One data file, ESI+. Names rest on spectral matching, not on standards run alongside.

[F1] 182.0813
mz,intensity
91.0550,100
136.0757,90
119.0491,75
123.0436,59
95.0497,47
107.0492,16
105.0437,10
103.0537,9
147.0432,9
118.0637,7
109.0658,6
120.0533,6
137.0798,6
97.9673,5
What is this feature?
[M+H]+ of Tyrosine (C9H11NO3); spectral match. NC(Cc1ccc(O)cc1)C(=O)O. Class: Organic acids and derivatives / Carboxylic acids and derivatives. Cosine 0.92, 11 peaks. RT = 21 s.
Annotated peaks: 91.0550 C7H7+ benzyl/tropylium; 95.0497 C6H7O+ (C3H5NO2 lost); 103.0537 C8H7+ (CH5NO3 lost); 107.0492 C7H7O+ hydroxybenzyl; 109.0658 C7H9O+ (C2H3NO2 lost); 119.0491 C8H7O+ (CH5NO2 lost); 123.0436 C7H7O2+ (C2H5NO lost); 136.0757 C8H10NO+ tyrosine immonium; 147.0432 C9H7O2+ (H2O + NH3 lost)

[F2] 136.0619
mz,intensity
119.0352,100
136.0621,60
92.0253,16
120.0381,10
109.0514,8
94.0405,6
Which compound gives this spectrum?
Composition C5H6N5+; not identified further. RT = 16 s.
Annotated peaks: 92.0253 C4H2N3+ (CH4N2 lost); 94.0405 C4H4N3+ (CH2N2 lost); 109.0514 C4H5N4+ (HCN lost); 119.0352 C5H3N4+ (NH3 lost); 136.0621 precursor

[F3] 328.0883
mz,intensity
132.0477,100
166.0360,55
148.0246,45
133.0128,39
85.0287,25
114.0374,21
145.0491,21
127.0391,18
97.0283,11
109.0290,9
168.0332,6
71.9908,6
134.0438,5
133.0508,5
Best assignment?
C11H22NO6S2+; most likely C11H21NO6S2 as [M+H]+. No structure assigned. Likely class: Organooxygen compounds. RT = 29 s.
Annotated peaks: 71.9908 C2H2NS+; 85.0287 C4H5O2+; 97.0283 C5H5O2+; 109.0290 C6H5O2+; 114.0374 C5H8NS+; 127.0391 C6H7O3+; 132.0477 C5H10NOS+; 133.0128 C4H5O5+; 145.0491 C6H9O4+; 148.0246 C5H10NS2+; 166.0360 C5H12NOS2+; 168.0332 C4H10NO4S+

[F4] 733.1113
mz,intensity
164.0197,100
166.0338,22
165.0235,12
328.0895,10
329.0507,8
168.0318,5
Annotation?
No annotation. RT = 119 s

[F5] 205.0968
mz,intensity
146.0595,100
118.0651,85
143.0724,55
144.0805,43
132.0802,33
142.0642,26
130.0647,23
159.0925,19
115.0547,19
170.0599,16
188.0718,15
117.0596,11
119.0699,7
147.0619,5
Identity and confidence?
Putatively Tryptophan (C11H12N2O2, [M+H]+): c1cccc2[nH]cc(CC(N)C(=O)O)c12. (Organoheterocyclic compounds > Indoles and derivatives). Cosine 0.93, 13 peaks. RT = 57 s.
Annotated peaks: 115.0547 C9H7+ (C2H6N2O2 lost); 118.0651 C8H8N+ (C3H5NO2 lost); 130.0647 C9H8N+ indolylmethyl (quinolinium); 132.0802 C9H10N+ (C2H3NO2 lost); 143.0724 C10H9N+•; 144.0805 C10H10N+ (CH3NO2 lost); 146.0595 C9H8NO+ (C2H5NO lost); 159.0925 C10H11N2+ tryptophan immonium; 170.0599 C11H8NO+ (H2O + NH3 lost)

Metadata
Source given for the study: food metagenome
MS platform: maXis
Preparation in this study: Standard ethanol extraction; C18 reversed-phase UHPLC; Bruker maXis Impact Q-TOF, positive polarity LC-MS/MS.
Extract: ethanol
Method: C18 RP-UHPLC, positive mode LC-MS/MS, Bruker maXis Impact
Material: arugula
Study: GFOP - Food - Plate2 fruit vegetable
